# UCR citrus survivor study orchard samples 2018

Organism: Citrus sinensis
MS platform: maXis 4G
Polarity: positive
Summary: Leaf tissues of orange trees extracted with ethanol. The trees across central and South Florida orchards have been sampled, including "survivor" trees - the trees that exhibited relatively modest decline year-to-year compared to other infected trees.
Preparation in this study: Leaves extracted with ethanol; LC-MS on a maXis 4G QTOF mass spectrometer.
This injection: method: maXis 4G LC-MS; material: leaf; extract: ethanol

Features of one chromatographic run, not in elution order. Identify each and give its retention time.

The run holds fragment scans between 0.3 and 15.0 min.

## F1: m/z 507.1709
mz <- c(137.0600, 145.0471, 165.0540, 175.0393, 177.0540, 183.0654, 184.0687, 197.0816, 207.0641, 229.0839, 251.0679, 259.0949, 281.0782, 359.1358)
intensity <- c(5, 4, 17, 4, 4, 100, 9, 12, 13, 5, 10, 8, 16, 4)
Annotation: C21H31O14+; most likely C21H30O14 as [M+H]+. No structure assigned. Class: Organooxygen compounds. Retention time: 1.88 min.
Assigned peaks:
- 207.0641 C11H11O4+
- 183.0654 C9H11O4+
- 177.0540 C10H9O3+
- 175.0393 C10H7O3+
- 165.0540 C9H9O3+
- 137.0600 C8H9O2+

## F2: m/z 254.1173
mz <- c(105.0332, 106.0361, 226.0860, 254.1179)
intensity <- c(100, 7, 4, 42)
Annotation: Ion formula C16H16NO2+; adduct and structure open. Retention time: 4.41 min.
Assigned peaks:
- 254.1179 C16H16NO2+ (precursor)
- 226.0860 C14H12NO2+
- 105.0332 C7H5O+

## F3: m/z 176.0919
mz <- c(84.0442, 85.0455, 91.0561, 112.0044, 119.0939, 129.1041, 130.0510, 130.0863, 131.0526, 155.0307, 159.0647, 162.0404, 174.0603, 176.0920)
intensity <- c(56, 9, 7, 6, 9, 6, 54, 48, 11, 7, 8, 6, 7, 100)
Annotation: C7H14NO4+; most likely C7H13NO4 as [M+H]+. No structure assigned. Class: Carboxylic acids and derivatives. Retention time: 0.48 min.
Chance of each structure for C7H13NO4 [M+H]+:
- Poly(gamma-ethyl L-glutamate), CCOC(=O)CCC(N)C(=O)O (44%)
- dimethyl 2-aminopentanedioate, COC(=O)CCC(N)C(=O)OC (11%)
- other (45%)
Assigned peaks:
- 176.0920 C7H14NO4+ (precursor)
- 159.0647 C7H11O4+
- 130.0863 C6H12NO2+
- 84.0442 C4H6NO+

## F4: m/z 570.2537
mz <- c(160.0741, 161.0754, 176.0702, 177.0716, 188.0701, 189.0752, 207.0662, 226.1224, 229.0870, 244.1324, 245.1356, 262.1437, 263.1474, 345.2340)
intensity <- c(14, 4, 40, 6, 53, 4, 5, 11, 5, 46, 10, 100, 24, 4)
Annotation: C27H40NO12+; most likely C27H39NO12 as [M+H]+. No structure assigned. Retention time: 3.32 min.
Assigned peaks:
- 262.1437 C15H20NO3+
- 244.1324 C15H18NO2+
- 226.1224 C15H16NO+
- 188.0701 C11H10NO2+
- 176.0702 C10H10NO2+

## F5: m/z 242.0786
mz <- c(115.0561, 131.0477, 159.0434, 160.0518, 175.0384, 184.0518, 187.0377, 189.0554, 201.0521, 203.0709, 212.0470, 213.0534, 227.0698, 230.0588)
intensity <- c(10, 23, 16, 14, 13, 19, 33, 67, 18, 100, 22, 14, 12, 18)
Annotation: Ion formula C12H13NNaO3+; adduct and structure open. This ion alone may not settle the call. Retention time: 3.85 min.
Assigned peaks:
- 203.0709 C12H11O3+
- 201.0521 C10H10NaO3+
- 187.0377 C11H7O3+
- 184.0518 C12H8O2+•
- 175.0384 C10H7O3+
- 160.0518 C10H8O2+•
- 159.0434 C10H7O2+

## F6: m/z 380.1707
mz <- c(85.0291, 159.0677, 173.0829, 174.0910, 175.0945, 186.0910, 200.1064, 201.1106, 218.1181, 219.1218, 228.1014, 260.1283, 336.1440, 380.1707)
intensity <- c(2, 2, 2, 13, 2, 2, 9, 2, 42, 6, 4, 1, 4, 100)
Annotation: C19H26NO7+; most likely C19H25NO7 as [M+H]+. No structure assigned. Retention time: 1.58 min.
Assigned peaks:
- 380.1707 C19H26NO7+ (precursor)
- 336.1440 C17H22NO6+
- 228.1014 C14H14NO2+
- 218.1181 C13H16NO2+
- 200.1064 C13H14NO+
- 174.0910 C11H12NO+

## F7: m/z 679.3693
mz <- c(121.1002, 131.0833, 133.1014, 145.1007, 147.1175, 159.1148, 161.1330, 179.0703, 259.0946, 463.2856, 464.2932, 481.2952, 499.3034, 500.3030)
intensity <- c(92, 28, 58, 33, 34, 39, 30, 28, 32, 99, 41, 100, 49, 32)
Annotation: Ion formula C36H55O12+; adduct and structure open. Retention time: 3.48 min.
Assigned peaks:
- 499.3034 C30H43O6+
- 481.2952 C30H41O5+
- 179.0703 C10H11O3+
- 161.1330 C12H17+
- 147.1175 C11H15+
- 145.1007 C11H13+
- 133.1014 C10H13+
- 121.1002 C9H13+

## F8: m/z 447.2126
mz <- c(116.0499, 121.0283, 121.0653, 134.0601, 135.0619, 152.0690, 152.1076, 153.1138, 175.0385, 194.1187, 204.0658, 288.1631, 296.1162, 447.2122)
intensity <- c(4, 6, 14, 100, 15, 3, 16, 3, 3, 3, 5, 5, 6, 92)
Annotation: C23H31N2O7+; most likely C23H30N2O7 as [M+H]+. No structure assigned. Class: Benzene and substituted derivatives. Retention time: 2.63 min.
Chance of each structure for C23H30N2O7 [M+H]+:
- CNCCc1ccc(OC2OC(COC(=O)c3ccccc3NC)C(O)C(O)C2O)cc1 (in silico) (18%)
- other (82%)
Assigned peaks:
- 447.2122 C23H31N2O7+ (precursor)
- 204.0658 C11H10NO3+
- 152.1076 C9H14NO+
- 134.0601 C8H8NO+
- 121.0653 C8H9O+
- 121.0283 C7H5O2+

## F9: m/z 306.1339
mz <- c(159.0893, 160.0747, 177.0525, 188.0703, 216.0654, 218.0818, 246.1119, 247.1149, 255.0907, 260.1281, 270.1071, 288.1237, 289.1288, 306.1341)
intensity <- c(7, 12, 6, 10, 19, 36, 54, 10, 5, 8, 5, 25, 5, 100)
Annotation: C16H20NO5+; most likely C16H19NO5 as [M+H]+. No structure assigned. Class: Quinolines and derivatives. Retention time: 1.66 min.
Chance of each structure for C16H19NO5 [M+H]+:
- zanthodioline, COc1cccc2c3c(c(=O)n(C)c12)C(O)C(O)C(C)(C)O3 (6%)
- COc1cccc2c(=O)c3c(n(C)c12)OC(C(C)(O)CO)C3 (in silico) (5%)
- COc1c(CC(=O)C(C)(C)O)c(=O)n(C)c2c(O)cccc12 (in silico) (3%)
- other (86%)
Assigned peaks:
- 306.1341 C16H20NO5+ (precursor)
- 260.1281 C15H18NO3+
- 246.1119 C14H16NO3+
- 216.0654 C12H10NO3+
- 188.0703 C11H10NO2+
- 160.0747 C10H10NO+

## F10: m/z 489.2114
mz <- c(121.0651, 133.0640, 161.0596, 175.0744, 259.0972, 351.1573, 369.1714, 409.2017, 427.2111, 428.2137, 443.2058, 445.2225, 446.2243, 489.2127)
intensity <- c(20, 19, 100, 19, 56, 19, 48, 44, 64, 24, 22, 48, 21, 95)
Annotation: C26H33O9+; most likely C26H32O9 as [M+H]+. No structure assigned. Retention time: 4.42 min.
Assigned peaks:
- 489.2127 C26H33O9+ (precursor)
- 445.2225 C25H33O7+
- 443.2058 C25H31O7+
- 427.2111 C25H31O6+
- 409.2017 C25H29O5+
- 351.1573 C22H23O4+
- 175.0744 C11H11O2+
- 161.0596 C10H9O2+
- 133.0640 C9H9O+
- 121.0651 C8H9O+

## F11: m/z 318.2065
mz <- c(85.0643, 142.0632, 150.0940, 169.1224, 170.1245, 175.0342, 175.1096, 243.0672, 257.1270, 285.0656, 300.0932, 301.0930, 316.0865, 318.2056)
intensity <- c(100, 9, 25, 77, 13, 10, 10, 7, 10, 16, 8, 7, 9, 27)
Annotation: Ion formula C19H28NO3+; adduct and structure open. Retention time: 4.14 min.
Assigned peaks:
- 318.2056 C19H28NO3+ (precursor)
- 169.1224 C10H17O2+
- 85.0643 C5H9O+

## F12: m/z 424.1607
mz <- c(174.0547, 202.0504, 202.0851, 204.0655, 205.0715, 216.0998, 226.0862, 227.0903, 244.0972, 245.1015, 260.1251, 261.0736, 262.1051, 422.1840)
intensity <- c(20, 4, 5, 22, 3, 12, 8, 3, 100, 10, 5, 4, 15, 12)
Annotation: C20H26NO9+; most likely C20H25NO9 as [M+H]+. No structure assigned. Retention time: 2.65 min.
Assigned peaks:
- 244.0972 C14H14NO3+
- 226.0862 C14H12NO2+
- 204.0655 C11H10NO3+
- 202.0851 C12H12NO2+
- 174.0547 C10H8NO2+

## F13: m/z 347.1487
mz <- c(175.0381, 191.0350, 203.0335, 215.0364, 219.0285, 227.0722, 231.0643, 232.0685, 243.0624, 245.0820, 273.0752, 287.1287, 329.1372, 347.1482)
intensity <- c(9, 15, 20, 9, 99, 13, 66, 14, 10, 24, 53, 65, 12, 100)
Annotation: C19H23O6+; most likely C19H22O6 as [M+H]+. No structure assigned. Class: Coumarins and derivatives. Retention time: 4.50 min.
Assigned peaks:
- 347.1482 C19H23O6+ (precursor)
- 329.1372 C19H21O5+
- 273.0752 C15H13O5+
- 231.0643 C13H11O4+
- 219.0285 C11H7O5+
- 203.0335 C11H7O4+
- 175.0381 C10H7O3+

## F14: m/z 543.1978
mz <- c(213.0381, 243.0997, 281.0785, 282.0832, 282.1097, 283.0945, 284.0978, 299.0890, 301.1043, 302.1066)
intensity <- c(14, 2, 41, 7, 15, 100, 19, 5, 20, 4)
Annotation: Ion formula C30H32NaO8+; adduct and structure open. Retention time: 3.92 min.
Assigned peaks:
- 301.1043 C15H18NaO5+
- 299.0890 C15H16NaO5+
- 283.0945 C15H16NaO4+
- 282.1097 C14H18O6+•
- 281.0785 C15H14NaO4+
- 213.0381 C9H9O6+

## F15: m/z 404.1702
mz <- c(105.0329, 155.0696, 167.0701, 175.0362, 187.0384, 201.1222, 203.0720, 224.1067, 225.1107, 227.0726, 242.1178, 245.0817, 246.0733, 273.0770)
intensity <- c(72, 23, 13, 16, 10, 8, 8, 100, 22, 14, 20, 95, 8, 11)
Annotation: C21H26NO7+; most likely C21H25NO7 as [M+H]+. No structure assigned. Retention time: 2.33 min.
Chance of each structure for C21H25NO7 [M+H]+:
- O=C(NCC(OC1OC(CO)C(O)C(O)C1O)c1ccccc1)c1ccccc1 (49%)
- other (51%)
Assigned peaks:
- 273.0770 C18H11NO2+•
- 242.1178 C15H16NO2+
- 224.1067 C15H14NO+
- 187.0384 C11H7O3+
- 167.0701 C9H11O3+
- 155.0696 C8H11O3+
- 105.0329 C7H5O+

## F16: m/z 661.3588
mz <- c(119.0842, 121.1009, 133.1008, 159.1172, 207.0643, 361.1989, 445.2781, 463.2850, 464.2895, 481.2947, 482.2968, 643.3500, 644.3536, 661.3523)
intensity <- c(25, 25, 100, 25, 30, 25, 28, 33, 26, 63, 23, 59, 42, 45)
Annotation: Ion formula C36H53O11+; adduct and structure open. Retention time: 3.10 min.
Assigned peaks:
- 661.3523 C36H53O11+ (precursor)
- 644.3536 C36H52O10+•
- 481.2947 C30H41O5+
- 463.2850 C30H39O4+
- 445.2781 C23H41O8+
- 207.0643 C11H11O4+
- 159.1172 C12H15+
- 133.1008 C10H13+
- 121.1009 C9H13+

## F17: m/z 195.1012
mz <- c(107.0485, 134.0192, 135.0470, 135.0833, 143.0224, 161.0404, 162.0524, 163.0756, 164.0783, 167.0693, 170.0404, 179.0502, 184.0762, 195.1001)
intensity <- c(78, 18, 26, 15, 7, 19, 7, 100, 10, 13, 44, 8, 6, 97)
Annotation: Ion formula C11H15O3+; adduct and structure open. Retention time: 2.94 min.
Chance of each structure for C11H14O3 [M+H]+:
- 2,6-Dimethoxy-4-(1-propenyl)phenol, CC=Cc1cc(OC)c(O)c(OC)c1 (7%)
- 3,4-dihydro-5-methoxy-2-methyl-2H-1-benzopyran-4-ol, COC1CC(C)Oc2cccc(O)c21 (6%)
- other (87%)
Assigned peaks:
- 195.1001 C11H15O3+ (precursor)
- 167.0693 C9H11O3+
- 163.0756 C10H11O2+
- 107.0485 C7H7O+

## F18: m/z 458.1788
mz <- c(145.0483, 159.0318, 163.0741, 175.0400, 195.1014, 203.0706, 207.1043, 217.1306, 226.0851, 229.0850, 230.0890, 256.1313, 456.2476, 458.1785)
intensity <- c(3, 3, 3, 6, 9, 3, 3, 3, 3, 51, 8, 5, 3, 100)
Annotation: C22H29NNaO8+; most likely C22H29NO8 as [M+Na]+. No structure assigned. This ion alone may not settle the call. Retention time: 3.38 min.
Assigned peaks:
- 458.1785 C22H29NNaO8+ (precursor)
- 256.1313 C14H19NNaO2+
- 229.0850 C14H13O3+
- 226.0851 C14H12NO2+
- 203.0706 C12H11O3+
- 195.1014 C11H15O3+
- 163.0741 C10H11O2+
- 145.0483 C6H9O4+

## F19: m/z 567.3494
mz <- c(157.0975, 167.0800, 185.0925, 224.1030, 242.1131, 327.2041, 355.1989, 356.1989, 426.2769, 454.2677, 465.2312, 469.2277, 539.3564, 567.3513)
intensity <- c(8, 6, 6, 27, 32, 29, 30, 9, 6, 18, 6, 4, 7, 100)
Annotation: C27H47N6O7+; most likely C27H46N6O7 as [M+H]+. No structure assigned. Class: Carboxylic acids and derivatives. Retention time: 3.69 min.
Chance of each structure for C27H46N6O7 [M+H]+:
- Cyclo(glycylleucylvalylleucylprolylseryl), CC(C)CC1N=C(O)C(C(C)C)N=C(O)C(CC(C)C)N=C(O)CN=C(O)C(CO)N=C(O)C2CCCN2C1=O (9%)
- CCC(C)C1NC(=O)CNC(=O)C(CO)NC(=O)C2CCCN2C(=O)C(C(C)CC)NC(=O)C(C(C)C)NC1=O (in silico) (6%)
- other (85%)
Assigned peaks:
- 567.3513 C27H47N6O7+ (precursor)
- 356.1989 C22H28O4+•
- 355.1989 C18H29NO6+•
- 242.1131 C10H16N3O4+
- 224.1030 C10H14N3O3+
- 185.0925 C8H13N2O3+
- 167.0800 C6H9N5O+•
- 157.0975 C7H13N2O2+

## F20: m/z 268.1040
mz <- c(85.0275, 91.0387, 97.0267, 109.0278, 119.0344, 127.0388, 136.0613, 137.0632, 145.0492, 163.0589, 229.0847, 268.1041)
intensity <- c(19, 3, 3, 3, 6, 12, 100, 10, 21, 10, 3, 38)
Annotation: Best formula C10H13N5O4 as [M+H]+; not identified further. Retention time: 0.47 min.
Assigned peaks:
- 268.1041 C10H14N5O4+ (precursor)
- 145.0492 C6H9O4+
- 136.0613 C5H6N5+
- 127.0388 C6H7O3+
- 85.0275 C4H5O2+

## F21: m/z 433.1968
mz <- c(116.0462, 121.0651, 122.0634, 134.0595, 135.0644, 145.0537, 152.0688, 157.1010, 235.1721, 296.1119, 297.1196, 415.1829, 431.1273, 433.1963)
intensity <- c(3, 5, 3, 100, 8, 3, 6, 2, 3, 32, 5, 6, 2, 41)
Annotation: C22H29N2O7+; most likely C22H28N2O7 as [M+H]+. No structure assigned. Class: Benzene and substituted derivatives. Retention time: 2.54 min.
Chance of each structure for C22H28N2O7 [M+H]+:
- CNc1ccccc1C(=O)OCC1OC(Oc2ccc(CCN)cc2)C(O)C(O)C1O (in silico) (19%)
- other (81%)
Assigned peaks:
- 433.1963 C22H29N2O7+ (precursor)
- 296.1119 C14H18NO6+
- 134.0595 C8H8NO+
- 121.0651 C8H9O+

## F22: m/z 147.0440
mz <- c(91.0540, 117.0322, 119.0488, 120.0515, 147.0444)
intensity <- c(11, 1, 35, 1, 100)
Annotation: Ion formula C9H7O2+; adduct and structure open. Possibly formed in the source. Retention time: 1.30 min.
Assigned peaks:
- 147.0444 C9H7O2+ (precursor)
- 119.0488 C8H7O+
- 91.0540 C7H7+

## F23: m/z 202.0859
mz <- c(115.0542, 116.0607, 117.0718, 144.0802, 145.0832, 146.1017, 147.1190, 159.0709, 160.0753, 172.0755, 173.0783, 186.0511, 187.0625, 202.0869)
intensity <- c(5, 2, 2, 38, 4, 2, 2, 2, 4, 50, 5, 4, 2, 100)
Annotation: Ion formula C12H12NO2+; adduct and structure open. Retention time: 1.83 min.
Assigned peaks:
- 202.0869 C12H12NO2+ (precursor)
- 172.0755 C11H10NO+
- 160.0753 C10H10NO+
- 144.0802 C10H10N+
- 115.0542 C9H7+

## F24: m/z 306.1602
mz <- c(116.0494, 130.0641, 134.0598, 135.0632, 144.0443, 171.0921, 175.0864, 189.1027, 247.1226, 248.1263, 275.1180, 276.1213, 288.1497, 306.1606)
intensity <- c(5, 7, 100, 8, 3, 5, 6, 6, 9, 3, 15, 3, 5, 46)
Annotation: C19H20N3O+; most likely C19H19N3O as [M+H]+. No structure assigned. Retention time: 4.74 min.
Assigned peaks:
- 306.1606 C19H20N3O+ (precursor)
- 288.1497 C19H18N3+
- 275.1180 C18H15N2O+
- 247.1226 C17H15N2+
- 189.1027 C11H13N2O+
- 175.0864 C10H11N2O+
- 171.0921 C11H11N2+
- 134.0598 C8H8NO+
- 130.0641 C9H8N+
- 116.0494 C8H6N+

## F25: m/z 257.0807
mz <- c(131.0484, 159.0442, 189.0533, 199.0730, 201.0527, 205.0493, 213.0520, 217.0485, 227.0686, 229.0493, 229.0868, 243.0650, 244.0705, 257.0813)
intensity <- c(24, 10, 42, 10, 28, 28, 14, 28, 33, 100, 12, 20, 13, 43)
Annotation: Ion formula C15H13O4+; adduct and structure open. Class: Coumarins and derivatives. Retention time: 5.09 min.
Assigned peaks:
- 257.0813 C15H13O4+ (precursor)
- 243.0650 C14H11O4+
- 229.0493 C13H9O4+
- 217.0485 C12H9O4+
- 205.0493 C11H9O4+
- 159.0442 C10H7O2+
- 131.0484 C9H7O+

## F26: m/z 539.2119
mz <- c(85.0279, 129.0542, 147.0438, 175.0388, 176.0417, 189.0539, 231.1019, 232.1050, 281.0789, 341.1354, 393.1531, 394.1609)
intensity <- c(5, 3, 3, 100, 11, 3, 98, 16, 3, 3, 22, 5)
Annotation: C26H35O12+; most likely C26H34O12 as [M+H]+. No structure assigned. Class: Coumarins and derivatives. Retention time: 2.81 min.
Chance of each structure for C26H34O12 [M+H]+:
- CC(C)=CCc1c(OC2OC(COC3OC(C)C(O)C(O)C3O)C(O)C(O)C2O)ccc2ccc(=O)oc12 (in silico) (18%)
- other (82%)
Assigned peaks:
- 393.1531 C20H25O8+
- 231.1019 C14H15O3+
- 175.0388 C10H7O3+
- 85.0279 C4H5O2+

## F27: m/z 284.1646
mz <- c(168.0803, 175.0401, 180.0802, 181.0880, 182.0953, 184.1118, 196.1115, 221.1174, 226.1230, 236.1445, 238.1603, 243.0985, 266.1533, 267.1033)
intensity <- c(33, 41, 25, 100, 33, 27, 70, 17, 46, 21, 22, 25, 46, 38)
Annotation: Ion formula C18H22NO2+; adduct and structure open. Retention time: 4.38 min.
Assigned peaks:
- 266.1533 C18H20NO+
- 226.1230 C15H16NO+
- 196.1115 C14H14N+
- 184.1118 C13H14N+
- 182.0953 C13H12N+
- 181.0880 C13H11N+•
- 180.0802 C13H10N+
- 168.0803 C12H10N+

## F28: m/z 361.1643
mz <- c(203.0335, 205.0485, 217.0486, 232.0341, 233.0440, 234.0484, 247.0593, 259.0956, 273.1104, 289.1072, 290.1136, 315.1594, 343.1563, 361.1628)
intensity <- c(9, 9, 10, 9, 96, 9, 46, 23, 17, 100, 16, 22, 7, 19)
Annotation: C20H25O6+; most likely C20H24O6 as [M+H]+. No structure assigned. Retention time: 4.95 min.
Assigned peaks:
- 361.1628 C20H25O6+ (precursor)
- 315.1594 C19H23O4+
- 289.1072 C16H17O5+
- 259.0956 C15H15O4+
- 247.0593 C13H11O5+
- 233.0440 C12H9O5+
- 217.0486 C12H9O4+
- 205.0485 C11H9O4+
- 203.0335 C11H7O4+

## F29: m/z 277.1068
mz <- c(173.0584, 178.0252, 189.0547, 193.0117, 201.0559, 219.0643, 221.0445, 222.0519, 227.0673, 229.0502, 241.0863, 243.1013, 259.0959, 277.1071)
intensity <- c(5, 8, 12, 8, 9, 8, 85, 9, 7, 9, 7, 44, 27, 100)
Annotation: C15H17O5+; most likely C15H16O5 as [M+H]+. No structure assigned. Retention time: 3.85 min.
Assigned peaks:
- 277.1071 C15H17O5+ (precursor)
- 259.0959 C15H15O4+
- 241.0863 C15H13O3+
- 222.0519 C11H10O5+•
- 221.0445 C11H9O5+
- 219.0643 C12H11O4+
- 189.0547 C11H9O3+
- 178.0252 C9H6O4+•

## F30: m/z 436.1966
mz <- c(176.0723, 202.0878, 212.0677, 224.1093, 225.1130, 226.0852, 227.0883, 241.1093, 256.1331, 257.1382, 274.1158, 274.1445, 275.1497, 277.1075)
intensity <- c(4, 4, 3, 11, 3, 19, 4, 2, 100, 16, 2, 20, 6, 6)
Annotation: C22H30NO8+; most likely C22H29NO8 as [M+H]+. No structure assigned. Class: Quinolines and derivatives. Retention time: 3.37 min.
Assigned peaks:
- 277.1075 C15H17O5+
- 256.1331 C16H18NO2+
- 226.0852 C14H12NO2+
